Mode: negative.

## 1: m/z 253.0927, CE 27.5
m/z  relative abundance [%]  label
193.072  25  C7H13O6- (C2H4O2 lost)
161.045  7  C6H9O5- (C3H8O3 lost)
125.024  1
101.025  3
99.009  2
87.009  1
85.030  2
73.030  2
71.014  1
69.954  3
61.988  1
59.014  100  C2H3O2- (C7H14O6 lost)
Interpretation: Composition C9H17O8-; not identified further. Likely class: Organooxygen compounds.

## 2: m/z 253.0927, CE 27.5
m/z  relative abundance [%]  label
193.071  25  C7H13O6- (C2H4O2 lost)
161.045  6  C6H9O5- (C3H8O3 lost)
101.024  2
99.009  1
85.030  2
73.029  1
71.014  1
61.988  4
59.014  100  C2H3O2- (C7H14O6 lost)
Interpretation: Composition C9H17O8-; not identified further. Likely class: Organooxygen compounds.

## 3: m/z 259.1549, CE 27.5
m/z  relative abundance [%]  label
227.129  12  C12H19O4- (CH4O lost)
227.107  1
210.122  5
209.118  100  C12H17O3- (CH6O2 lost)
191.108  1
181.123  1
165.128  3
163.113  4  C11H15O- (C2H8O4 lost)
84.021  3
83.050  6  C5H7O- (C8H16O4 lost)
81.035  1
Interpretation: C13H23O5-; most likely C13H24O5 as [M-H]-. No structure assigned.

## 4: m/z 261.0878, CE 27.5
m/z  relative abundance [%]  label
261.088  34  C13H13N2O4- (precursor)
219.077  3
201.067  13  C11H9N2O2- (C2H4O2 lost)
175.087  1
173.071  1
144.045  7  C9H6NO- (C4H7NO3 lost)
133.049  1
132.046  31  C8H6NO- (C5H7NO3 lost)
128.035  8  C5H6NO3- (C8H7NO lost)
116.035  54  C4H6NO3- (C9H7NO lost)
98.025  25  C4H4NO2- (C9H9NO2 lost)
74.025  100  C2H4NO2- (C11H9NO2 lost)
72.045  4  C3H6NO- (C10H7NO3 lost)
70.030  11  C3H4NO- (C10H9NO3 lost)
59.014  7  C2H3O2-
Interpretation: Composition C13H13N2O4-; not identified further.

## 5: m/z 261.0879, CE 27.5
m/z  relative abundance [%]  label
261.088  72  C13H13N2O4- (precursor)
219.077  17  C11H11N2O3- (C2H2O lost)
201.067  16  C11H9N2O2- (C2H4O2 lost)
175.088  13  C10H11N2O- (C3H2O3 lost)
158.061  14  C10H8NO- (C3H5NO3 lost)
157.077  13  C10H9N2- (C3H4O4 lost)
144.045  11  C9H6NO- (C4H7NO3 lost)
132.046  51  C8H6NO- (C5H7NO3 lost)
131.038  21  C8H5NO-•
128.035  20  C5H6NO3- (C8H7NO lost)
116.035  55  C4H6NO3- (C9H7NO lost)
98.025  28  C4H4NO2- (C9H9NO2 lost)
92.050  4
84.045  6  C4H6NO- (C9H7NO3 lost)
74.025  100  C2H4NO2- (C11H9NO2 lost)
70.030  10  C3H4NO- (C10H9NO3 lost)
59.014  4  C2H3O2-
58.030  10  C2H4NO-
Interpretation: Composition C13H13N2O4-; not identified further.

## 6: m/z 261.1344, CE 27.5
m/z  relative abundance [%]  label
261.134  23  C12H21O6- (precursor)
201.113  7  C10H17O4- (C2H4O2 lost)
161.045  16  C6H9O5- (C6H12O lost)
132.046  5
119.035  19  C4H7O4- (C8H14O2 lost)
116.035  6
113.025  32  C5H5O3- (C7H16O3 lost)
101.024  54  C4H5O3- (C8H16O3 lost)
95.014  5  C5H3O2- (C7H18O4 lost)
89.024  61  C3H5O3- (C9H16O3 lost)
85.030  28  C4H5O2- (C8H16O4 lost)
83.014  9  C4H3O2- (C8H18O4 lost)
74.025  13
73.029  15  C3H5O2- (C9H16O4 lost)
72.993  7  C2HO3- (C10H20O3 lost)
71.014  88  C3H3O2- (C9H18O4 lost)
59.014  100  C2H3O2-
58.006  6
Interpretation: C12H21O6-; most likely C12H22O6 as [M-H]-. No structure assigned.

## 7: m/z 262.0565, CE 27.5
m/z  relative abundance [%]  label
262.059  4  C9H12NO8- (precursor)
202.035  7  C7H8NO6- (C2H4O2 lost)
158.046  22  C6H8NO4- (C3H4O4 lost)
142.015  18  C5H4NO4- (C4H8O4 lost)
141.019  5  C6H5O4- (C3H7NO4 lost)
129.019  14  C5H5O4- (C4H7NO4 lost)
128.035  8  C5H6NO3- (C4H6O5 lost)
115.040  4  C5H7O3- (C4H5NO5 lost)
112.040  6  C5H6NO2- (C4H6O6 lost)
99.009  5  C4H3O3- (C5H9NO5 lost)
97.029  6  C5H5O2- (C4H7NO6 lost)
96.045  100  C5H6NO- (C4H6O7 lost)
87.045  6  C4H7O2- (C5H5NO6 lost)
85.029  49  C4H5O2- (C5H7NO6 lost)
71.014  6  C3H3O2- (C6H9NO6 lost)
70.030  6  C3H4NO- (C6H8O7 lost)
59.014  7  C2H3O2-
57.034  4  C3H5O-
Interpretation: C9H12NO8-; most likely C9H13NO8 as [M-H]-. No structure assigned.
Ranked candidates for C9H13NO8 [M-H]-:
- Ascorbalamic acid, O=C(O)C1CC(O)(C2(O)OCC(O)C2O)C(=O)N1: 27%
- O=C1NC(=O)C(C2OC(CO)C(O)C(O)C2O)O1: 5%
- none of these: 68%

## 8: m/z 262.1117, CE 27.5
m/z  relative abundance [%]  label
262.112  13  C11H20NO4S- (precursor)
134.072  2
133.069  100  C6H13OS- (C5H7NO3 lost)
131.053  1
87.027  2
59.014  4  C2H3O2-
Interpretation: C11H20NO4S-; most likely C11H21NO4S as [M-H]-. No structure assigned. Likely class: Carboxylic acids and derivatives.

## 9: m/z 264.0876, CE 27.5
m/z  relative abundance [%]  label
232.061  14  C12H10NO4- (CH4O lost)
188.072  4
160.077  3
146.061  2
146.046  4  C5H8NO4- (C8H6O lost)
144.082  1
134.061  24  C8H8NO- (C5H6O4 lost)
129.019  2
118.067  1
117.035  8  C8H5O- (C5H9NO4 lost)
114.020  100  C4H4NO3- (C9H10O2 lost)
96.993  6  C4HO3- (C9H13NO2 lost)
91.055  6  C7H7- (C6H7NO5 lost)
85.030  1
72.009  1
71.014  4  C3H3O2- (C10H11NO3 lost)
70.030  17  C3H4NO- (C10H10O4 lost)
59.014  4
Interpretation: C13H14NO5-; most likely C13H15NO5 as [M-H]-. No structure assigned. Likely class: Carboxylic acids and derivatives.
Ranked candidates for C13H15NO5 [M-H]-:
- 4-methoxy-4-oxo-2-[(2-phenylacetyl)amino]butanoic acid, COC(=O)CC(NC(=O)Cc1ccccc1)C(=O)O: 26%
- COC(=O)C(CC(=O)O)NC(=O)Cc1ccccc1 (in silico): 7%
- none of these: 67%

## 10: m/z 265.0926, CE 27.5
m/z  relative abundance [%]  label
265.093  100  C10H17O8- (precursor)
165.067  5
133.051  2  C5H9O4- (C5H8O4 lost)
132.030  4
119.035  9  C4H7O4- (C6H10O4 lost)
113.024  9  C5H5O3- (C5H12O5 lost)
103.040  30  C4H7O3- (C6H10O5 lost)
101.024  15  C4H5O3- (C6H12O5 lost)
95.014  2  C5H3O2- (C5H14O6 lost)
89.024  22  C3H5O3- (C7H12O5 lost)
88.040  3
87.009  2  C3H3O3- (C7H14O5 lost)
85.029  23  C4H5O2- (C6H12O6 lost)
73.030  2  C3H5O2- (C7H12O6 lost)
72.993  2  C2HO3- (C8H16O5 lost)
71.014  22  C3H3O2- (C7H14O6 lost)
59.014  39  C2H3O2-
57.034  4  C3H5O-
Interpretation: C10H17O8-; most likely C10H18O8 as [M-H]-. No structure assigned. Likely class: Organooxygen compounds.
Ranked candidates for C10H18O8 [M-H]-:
- CC(C)(OC1OC(CO)C(O)C(O)C1O)C(=O)O: 23%
- none of these: 77%

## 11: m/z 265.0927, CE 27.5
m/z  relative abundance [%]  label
265.093  100  C10H17O8- (precursor)
165.067  2
133.051  4  C5H9O4- (C5H8O4 lost)
132.030  8
119.035  8  C4H7O4- (C6H10O4 lost)
117.056  4  C5H9O3- (C5H8O5 lost)
113.024  9  C5H5O3- (C5H12O5 lost)
103.040  27  C4H7O3- (C6H10O5 lost)
101.024  14  C4H5O3- (C6H12O5 lost)
89.024  23  C3H5O3- (C7H12O5 lost)
88.040  7
87.009  2  C3H3O3- (C7H14O5 lost)
85.029  21  C4H5O2- (C6H12O6 lost)
72.993  2  C2HO3- (C8H16O5 lost)
71.014  22  C3H3O2- (C7H14O6 lost)
69.953  2
59.014  39  C2H3O2-
57.034  3  C3H5O-
Interpretation: C10H17O8-; most likely C10H18O8 as [M-H]-. No structure assigned. Likely class: Organooxygen compounds.
Ranked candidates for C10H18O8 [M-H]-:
- CC(C)(OC1OC(CO)C(O)C(O)C1O)C(=O)O: 23%
- none of these: 77%

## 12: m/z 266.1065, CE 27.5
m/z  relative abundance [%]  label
266.106  65  C10H20NO5S- (precursor)
166.018  13  C4H8NO4S- (C6H12O lost)
124.007  100  C2H6NO3S- (C8H14O2 lost)
106.981  3
80.965  2
79.957  8
Interpretation: C10H20NO5S-; most likely C10H21NO5S as [M-H]-. No structure assigned. Likely class: Fatty Acyls.
Ranked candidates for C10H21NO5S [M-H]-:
- CC(O)CCCCCC(=O)NCCS(=O)(=O)O (in silico): 7%
- O=C(CCCCCCCO)NCCS(=O)(=O)O (in silico): 4%
- none of these: 89%

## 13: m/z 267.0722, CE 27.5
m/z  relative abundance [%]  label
267.072  100  C9H15O9- (precursor)
249.061  4  C9H13O8- (H2O lost)
175.025  2  C6H7O6- (C3H8O3 lost)
129.019  2  C5H5O4- (C4H10O5 lost)
117.019  3  C4H5O4- (C5H10O5 lost)
115.004  2  C4H3O4- (C5H12O5 lost)
113.024  37  C5H5O3- (C4H10O6 lost)
103.004  3  C3H3O4- (C6H12O5 lost)
99.009  8  C4H3O3- (C5H12O6 lost)
95.014  5  C5H3O2- (C4H12O7 lost)
89.024  9  C3H5O3- (C6H10O6 lost)
87.009  12  C3H3O3- (C6H12O6 lost)
85.029  29  C4H5O2- (C5H10O7 lost)
75.009  12  C2H3O3- (C7H12O6 lost)
72.993  3  C2HO3- (C7H14O6 lost)
71.014  30  C3H3O2- (C6H12O7 lost)
59.014  22  C2H3O2-
57.034  4  C3H5O-
Interpretation: C9H15O9-; most likely C9H16O9 as [M-H]-. No structure assigned.
Ranked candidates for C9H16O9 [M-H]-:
- O=C(O)C1OC(OCC(O)CO)C(O)C(O)C1O (in silico): 6%
- O=C(O)C1OC(C(O)C(O)CO)C(O)C(O)C1O: 5%
- O=C(O)C1OC(OC(CO)CO)C(O)C(O)C1O (in silico): 4%
- none of these: 85%

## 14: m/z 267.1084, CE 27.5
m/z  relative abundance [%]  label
267.108  31  C10H19O8- (precursor)
161.045  36  C6H9O5- (C4H10O3 lost)
159.030  5
119.035  8  C4H7O4- (C6H12O4 lost)
113.025  27  C5H5O3- (C5H14O5 lost)
105.056  9  C4H9O3- (C6H10O5 lost)
101.024  55  C4H5O3- (C6H14O5 lost)
99.009  7  C4H3O3- (C6H16O5 lost)
95.014  4  C5H3O2- (C5H16O6 lost)
89.024  24  C3H5O3- (C7H14O5 lost)
87.009  4  C3H3O3- (C7H16O5 lost)
85.029  26  C4H5O2- (C6H14O6 lost)
83.014  8  C4H3O2- (C6H16O6 lost)
73.029  21  C3H5O2- (C7H14O6 lost)
71.014  60  C3H3O2- (C7H16O6 lost)
61.988  17
59.014  100  C2H3O2-
55.019  5  C3H3O-
Interpretation: Composition C10H19O8-; not identified further.

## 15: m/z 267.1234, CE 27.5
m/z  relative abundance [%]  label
267.123  11  C14H19O5- (precursor)
252.042  4
239.036  2
224.136  2
223.134  59  C13H19O3- (CO2 lost)
207.102  2
205.122  3
195.139  2
163.113  2
161.134  3
101.024  2
87.009  4
83.050  2
73.029  3
71.050  2
71.014  1
59.014  100  C2H3O2-
57.034  3
Interpretation: C14H19O5-; most likely C14H20O5 as [M-H]-. No structure assigned.

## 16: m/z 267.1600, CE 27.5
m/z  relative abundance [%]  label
267.160  62  C15H23O4- (precursor)
252.043  3
249.149  7  C15H21O3- (H2O lost)
224.173  5
223.206  4
223.170  100  C14H23O2- (CO2 lost)
211.038  1
205.160  16  C14H21O- (CH2O3 lost)
121.030  2
115.890  1
113.024  1
101.024  1
87.009  1
83.050  1
73.029  4  C3H5O2- (C12H18O2 lost)
71.014  2
61.988  1
59.014  9  C2H3O2-
Interpretation: C15H23O4-; most likely C15H24O4 as [M-H]-. No structure assigned.

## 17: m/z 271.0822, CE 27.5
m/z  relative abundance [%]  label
193.051  6  C10H9O4- (C2H6O3 lost)
174.017  100  C6H6O6-•
165.056  7  C9H9O3- (C3H6O4 lost)
153.056  14  C8H9O3- (C4H6O4 lost)
151.004  16
142.999  9  C5H3O5- (C7H12O2 lost)
125.061  7  C7H9O2- (C5H6O5 lost)
119.050  21  C8H7O- (C4H8O6 lost)
117.019  4  C4H5O4- (C8H10O3 lost)
112.988  9  C4HO4- (C8H14O3 lost)
109.066  6  C7H9O- (C5H6O6 lost)
107.014  7
99.009  6  C4H3O3- (C8H12O4 lost)
83.014  7  C4H3O2- (C8H12O5 lost)
72.993  9  C2HO3- (C10H14O4 lost)
71.014  5  C3H3O2-
65.003  5  C4HO-
59.014  6  C2H3O2-
Interpretation: Best ion formula, uncertain: C12H15O7-.

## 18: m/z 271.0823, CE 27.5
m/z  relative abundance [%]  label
193.051  9  C10H9O4- (C2H6O3 lost)
191.035  7  C10H7O4- (C2H8O3 lost)
174.017  100  C6H6O6-•
173.009  5  C6H5O6- (C6H10O lost)
167.071  4  C9H11O3- (C3H4O4 lost)
153.056  11  C8H9O3- (C4H6O4 lost)
149.061  4  C9H9O2- (C3H6O5 lost)
142.999  39  C5H3O5- (C7H12O2 lost)
137.061  7  C8H9O2- (C4H6O5 lost)
125.061  8  C7H9O2- (C5H6O5 lost)
117.019  4  C4H5O4- (C8H10O3 lost)
112.988  10  C4HO4- (C8H14O3 lost)
109.066  4  C7H9O- (C5H6O6 lost)
99.009  8  C4H3O3- (C8H12O4 lost)
97.066  7  C6H9O- (C6H6O6 lost)
72.993  7  C2HO3- (C10H14O4 lost)
71.014  8  C3H3O2-
59.014  6  C2H3O2-
Interpretation: C12H15O7-; most likely C12H16O7 as [M-H]-. No structure assigned.

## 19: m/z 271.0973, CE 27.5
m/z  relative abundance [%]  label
271.097  100  C16H15O4- (precursor)
256.074  8  C15H12O4-•
241.051  6  C14H9O4- (C2H6 lost)
238.063  3
229.087  3  C14H13O3- (C2H2O lost)
214.063  4
212.084  3
197.061  3  C13H9O2- (C3H6O2 lost)
149.061  15  C9H9O2- (C7H6O2 lost)
147.045  12  C9H7O2- (C7H8O2 lost)
135.045  62  C8H7O2- (C8H8O2 lost)
134.037  8  C8H6O2-•
123.045  9  C7H7O2- (C9H8O2 lost)
121.029  11  C7H5O2- (C9H10O2 lost)
109.029  40  C6H5O2- (C10H10O2 lost)
108.022  8  C6H4O2-•
93.035  3  C6H5O- (C10H10O3 lost)
91.055  9  C7H7- (C9H8O4 lost)
Interpretation: Putatively Vestitol (C16H16O4, [M-H]-): COc1ccc(C2COc3cc(O)ccc3C2)c(O)c1. (Phenylpropanoids and polyketides / Isoflavonoids).

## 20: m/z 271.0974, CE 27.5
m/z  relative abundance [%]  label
271.097  73  C16H15O4- (precursor)
150.064  2
149.061  56  C9H9O2- (C7H6O2 lost)
147.045  20  C9H7O2- (C7H8O2 lost)
136.048  2
135.045  70  C8H7O2- (C8H8O2 lost)
134.037  25  C8H6O2-•
133.030  8  C8H5O2- (C8H10O2 lost)
123.045  39  C7H7O2- (C9H8O2 lost)
122.032  2
121.030  100  C7H5O2- (C9H10O2 lost)
119.050  2
109.029  2  C6H5O2- (C10H10O2 lost)
108.022  20  C6H4O2-•
93.034  4  C6H5O- (C10H10O3 lost)
91.055  14  C7H7- (C9H8O4 lost)
65.040  1  C5H5-
Interpretation: Tentative: Vestitol (C16H16O4, [M-H]-), COc1ccc(C2COc3cc(O)ccc3C2)c(O)c1, or a close isomer. Compound class: Phenylpropanoids and polyketides / Isoflavonoids. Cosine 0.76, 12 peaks.

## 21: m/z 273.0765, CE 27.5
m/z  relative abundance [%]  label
273.076  78  C15H13O5- (precursor)
229.086  2  C14H13O3- (CO2 lost)
189.055  5  C11H9O3- (C4H4O2 lost)
179.035  9  C9H7O4- (C6H6O lost)
168.038  3
167.035  100  C8H7O4- (C7H6O lost)
151.004  5
149.024  1
135.045  2  C8H7O2- (C7H6O3 lost)
125.024  13  C6H5O3- (C9H8O2 lost)
123.045  46  C7H7O2- (C8H6O3 lost)
119.050  22  C8H7O- (C7H6O4 lost)
107.014  2
93.035  10  C6H5O- (C9H8O4 lost)
83.014  8  C4H3O2- (C11H10O3 lost)
81.034  27  C5H5O- (C10H8O4 lost)
65.003  3  C4HO-
57.034  2  C3H5O-
Interpretation: phloretin, C15H14O5, [M-H]-, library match (level 2). SMILES O=C(CCc1ccc(O)cc1)c1c(O)cc(O)cc1O. (Linear 1,3-diarylpropanoids). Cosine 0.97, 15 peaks.

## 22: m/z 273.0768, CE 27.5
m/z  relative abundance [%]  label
273.077  42  C15H13O5- (precursor)
255.066  7
227.072  4
167.035  100  C8H7O4- (C7H6O lost)
165.019  8  C8H5O4- (C7H8O lost)
163.041  5  C9H7O3- (C6H6O2 lost)
163.004  9
149.025  13  C8H5O3- (C7H8O2 lost)
148.017  9
137.024  18  C7H5O3- (C8H8O2 lost)
135.045  4
135.009  6
123.045  10  C7H7O2- (C8H6O3 lost)
121.029  10  C7H5O2- (C8H8O3 lost)
109.029  40  C6H5O2- (C9H8O3 lost)
88.040  7
81.035  4
65.040  4  C5H5-
Interpretation: Composition C15H13O5-; not identified further.

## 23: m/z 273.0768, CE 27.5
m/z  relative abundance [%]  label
273.077  85  C15H13O5- (precursor)
255.103  2
229.086  2  C14H13O3- (CO2 lost)
189.056  5  C11H9O3- (C4H4O2 lost)
179.035  5  C9H7O4- (C6H6O lost)
168.038  3
167.035  100  C8H7O4- (C7H6O lost)
166.027  2
151.004  6
125.024  14  C6H5O3- (C9H8O2 lost)
123.045  44  C7H7O2- (C8H6O3 lost)
119.050  29  C8H7O- (C7H6O4 lost)
107.014  2
93.035  6  C6H5O- (C9H8O4 lost)
83.014  7  C4H3O2- (C11H10O3 lost)
81.035  34  C5H5O- (C10H8O4 lost)
65.003  2  C4HO-
57.034  3  C3H5O-
Interpretation: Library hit: phloretin; C15H14O5; [M-H]-; O=C(CCc1ccc(O)cc1)c1c(O)cc(O)cc1O. (Phenylpropanoids and polyketides / Linear 1,3-diarylpropanoids). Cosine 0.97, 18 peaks.

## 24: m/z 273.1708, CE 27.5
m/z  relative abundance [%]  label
273.171  100  C14H25O5- (precursor)
241.144  2
239.139  1
226.121  1  C12H18O4-•
223.134  1  C13H19O3- (CH6O2 lost)
209.118  4  C12H17O3- (C2H8O2 lost)
191.108  3  C12H15O2- (C2H10O3 lost)
171.103  4  C9H15O3- (C5H10O2 lost)
165.129  1  C11H17O- (C3H8O4 lost)
163.113  1  C11H15O- (C3H10O4 lost)
127.113  2  C8H15O- (C6H10O4 lost)
125.097  5  C8H13O- (C6H12O4 lost)
97.030  1  C5H5O2- (C9H20O3 lost)
88.040  1
84.021  2
83.014  4  C4H3O2- (C10H22O3 lost)
81.034  1  C5H5O- (C9H20O4 lost)
59.014  1  C2H3O2-
Interpretation: C14H25O5-; most likely C14H26O5 as [M-H]-. No structure assigned.
Ranked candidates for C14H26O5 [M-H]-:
- COC(C=CC(O)CCCCCCCC(=O)O)OC (in silico): 18%
- none of these: 82%

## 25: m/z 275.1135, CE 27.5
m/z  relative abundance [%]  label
275.114  1  C12H19O7- (precursor)
241.083  1
185.082  12  C9H13O4- (C3H6O3 lost)
169.062  2
151.051  1
132.075  2
131.071  79  C6H11O3- (C6H8O4 lost)
85.066  23  C5H9O- (C7H10O6 lost)
72.017  1
71.014  100  C3H3O2-
59.014  3
Interpretation: Best ion formula, uncertain: C12H19O7-.

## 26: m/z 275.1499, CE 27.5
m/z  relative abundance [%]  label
275.149  8  C13H23O6- (precursor)
243.123  11
225.113  27  C12H17O4- (CH6O2 lost)
207.102  100  C12H15O3- (CH8O3 lost)
199.134  8  C11H19O3- (C2H4O3 lost)
181.123  19  C11H17O2- (C2H6O4 lost)
171.102  11  C9H15O3- (C4H8O3 lost)
163.113  46  C11H15O- (C2H8O5 lost)
161.097  8  C11H13O- (C2H10O5 lost)
142.027  11  C6H6O4-•
135.082  11  C9H11O- (C4H12O5 lost)
121.066  7  C8H9O- (C5H14O5 lost)
109.066  84  C7H9O- (C6H14O5 lost)
97.029  16  C5H5O2- (C8H18O4 lost)
83.050  13  C5H7O- (C8H16O5 lost)
81.035  10  C5H5O- (C8H18O5 lost)
71.014  51  C3H3O2-
59.014  31  C2H3O2-
Interpretation: C13H23O6-; most likely C13H24O6 as [M-H]-. No structure assigned.

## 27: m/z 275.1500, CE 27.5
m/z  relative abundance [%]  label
243.123  11
225.113  25  C12H17O4- (CH6O2 lost)
207.103  100  C12H15O3- (CH8O3 lost)
199.133  6  C11H19O3- (C2H4O3 lost)
181.124  18  C11H17O2- (C2H6O4 lost)
171.102  12  C9H15O3- (C4H8O3 lost)
163.113  47  C11H15O- (C2H8O5 lost)
161.098  8  C11H13O- (C2H10O5 lost)
142.027  12  C6H6O4-•
135.081  12  C9H11O- (C4H12O5 lost)
121.066  7  C8H9O- (C5H14O5 lost)
110.037  8
109.066  80  C7H9O- (C6H14O5 lost)
97.029  21  C5H5O2- (C8H18O4 lost)
84.022  6
81.034  8  C5H5O- (C8H18O5 lost)
71.014  50  C3H3O2-
59.014  26  C2H3O2-
Interpretation: C13H23O6-; most likely C13H24O6 as [M-H]-. No structure assigned.

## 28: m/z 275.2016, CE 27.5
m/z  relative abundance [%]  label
275.201  100  C18H27O2- (precursor)
257.191  1  C18H25O- (H2O lost)
232.216  1
231.211  8  C17H27- (CO2 lost)
231.176  1  C16H23O- (C2H4O lost)
177.165  2  C13H21- (C5H6O2 lost)
83.050  1  C5H7O- (C13H20O lost)
71.014  1  C3H3O2-
59.014  5  C2H3O2-
Interpretation: Composition C18H27O2-; not identified further. Likely class: Fatty Acyls.

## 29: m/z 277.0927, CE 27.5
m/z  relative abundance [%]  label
277.093  10  C11H17O8- (precursor)
187.061  2
134.054  2
133.051  91  C5H9O4- (C6H8O4 lost)
116.018  2
113.024  5  C5H5O3- (C6H12O5 lost)
101.024  4  C4H5O3- (C7H12O5 lost)
99.009  1  C4H3O3- (C7H14O5 lost)
89.024  4
87.045  2
87.009  14  C3H3O3- (C8H14O5 lost)
85.029  6  C4H5O2- (C7H12O6 lost)
83.014  5  C4H3O2- (C7H14O6 lost)
73.029  3  C3H5O2-
71.014  100  C3H3O2-
69.035  1
59.014  5  C2H3O2-
57.034  1  C3H5O-
Interpretation: Level 3: related to the [M-H]- ion of 4,4-dimethyl-3-[(2S,3R,4S,5S,6R)-3,4,5-trihydroxy-6-(hydroxymethyl)oxan-2-yl]oxyoxolan-2-one, CC1(C)COC(=O)C1OC1OC(CO)C(O)C(O)C1O, with -CH2 (-14.0157 Da). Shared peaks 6, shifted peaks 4. Formula C11H18O8, [M-H]-. Most simply one CH2 fewer (demethylated form or lower homolog), position undetermined. The formula is firmer than the structure. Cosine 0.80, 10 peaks.

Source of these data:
Study organism: Robinia pseudoacacia
Instrument: Q Exactive
Dataset: Reference metabolome of Robinia pseudoacacia, several tissues, redundant spectra removed
